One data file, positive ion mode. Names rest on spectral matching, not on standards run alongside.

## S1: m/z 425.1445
187.0390:100[C11H7O3+] 263.0921:36[C14H15O5+] 191.0345:14[C10H7O4+] 188.0422:14 227.0716:10 245.0839:7 145.0531:6 264.0951:5 203.0335:4[C11H7O4+]
Assignment: Likely formula C20H24O10 ([M+H]+, ion C20H25O10+). Class: Coumarins and derivatives. (p = 0.98). Eluted at 218 s.
Possible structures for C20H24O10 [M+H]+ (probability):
  Apterin, CC(C)(OC1OC(CO)C(O)C(O)C1O)C1Oc2ccc3ccc(=O)oc3c2C1O 21%
  Smyrindioloside, CC(C)(OC1OC(CO)C(O)C(O)C1O)C1Oc2cc3oc(=O)ccc3cc2C1O 16%
  CC(C)(O)C1Oc2cc3oc(=O)ccc3cc2C1OC1OC(CO)C(O)C(O)C1O 15%
  CC(C)(O)C1Oc2ccc3ccc(=O)oc3c2C1OC1OC(CO)C(O)C(O)C1O (in silico) 3%
  none of these 45%

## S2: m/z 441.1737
289.0522:100[C9H14NaO9+] 441.1732:63[C19H30NaO10+ (precursor)] 397.1812:13 245.0620:12[C8H14NaO7+] 290.0588:8 271.0430:7[C9H12NaO8+] 203.0533:6[C6H12NaO6+] 439.2268:5 287.0386:5 371.1438:5 355.1745:4
Assignment: Likely formula C19H30O10 ([M+Na]+, ion C19H30NaO10+). (p = 0.97). Eluted at 222 s.
Possible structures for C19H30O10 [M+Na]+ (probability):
  CC(C)C1=CC(OC2OC(COC(=O)CC(=O)O)C(O)C(O)C2O)C(C)(O)CC1 17%
  C=CC(C)(O)CCC=C(C)COC1OC(COC(=O)CC(=O)O)C(O)C(O)C1O (in silico) 5%
  none of these 78%

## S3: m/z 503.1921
137.0595:100[C8H9O2+] 311.1295:43 251.1073:41[C17H15O2+] 175.0759:30[C11H11O2+] 161.0601:30[C10H9O2+] 279.1012:30[C18H15O3+] 187.0752:21[C12H11O2+] 291.1020:20[C19H15O3+] 138.0621:12 199.0758:11[C13H11O2+] 292.1078:11 247.0763:11[C17H11O2+] 219.0813:10[C16H11O+] 323.1282:9[C20H19O4+]
Assignment: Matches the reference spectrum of Dehydrodiconiferyl alcohol 4-O-beta-D-glucopyranoside. Formula C26H32O11, ion [M+H-H2O]+, structure O(c1ccc(C2Oc3c(OC)cc(C=CCO)cc3C2CO)cc1OC)C1OC(CO)C(O)C(O)C1O. Regioisomers cannot be ruled out by MS2. Compound class: 2-arylbenzofuran flavonoids. Eluted at 227 s.

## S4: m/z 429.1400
127.0385:100[C6H7O3+] 159.0287:98[C6H7O5+] 271.0607:91 145.0494:62[C6H9O4+] 109.0298:60 181.0859:56[C10H13O3+] 85.0284:33[C4H5O2+] 97.0282:33[C5H5O2+] 87.0065:27 129.0195:23 153.0556:19[C8H9O3+] 173.0615:19 231.0488:19[C9H11O7+] 149.0603:18[C9H9O2+]
Assignment: Likely formula C19H24O11 ([M+H]+, ion C19H25O11+). (p = 0.96). Eluted at 235 s.

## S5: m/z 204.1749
148.1120:100[C10H14N+ (C4H8 lost)] 204.1734:21[C14H22N+ (precursor)] 133.0896:15[C9H11N+•] 132.0814:10[C9H10N+ (C5H12 lost)] 149.1134:5
Assignment: Composition C14H22N+; not identified further. (p = 0.98). Eluted at 236 s.

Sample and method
Source given for the study: food metagenome
Acquired on: maXis
Preparation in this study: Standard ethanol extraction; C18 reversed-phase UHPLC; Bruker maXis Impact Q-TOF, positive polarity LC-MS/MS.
Material: curly parsley
Method: C18 RP-UHPLC, positive mode LC-MS/MS, Bruker maXis Impact
Extract: ethanol
Dataset: GFOP - Food - Plate2 fruit vegetable
Tags: Global FoodOmics, GFOP, Food, fruit, vegetable, microbiome
Accession: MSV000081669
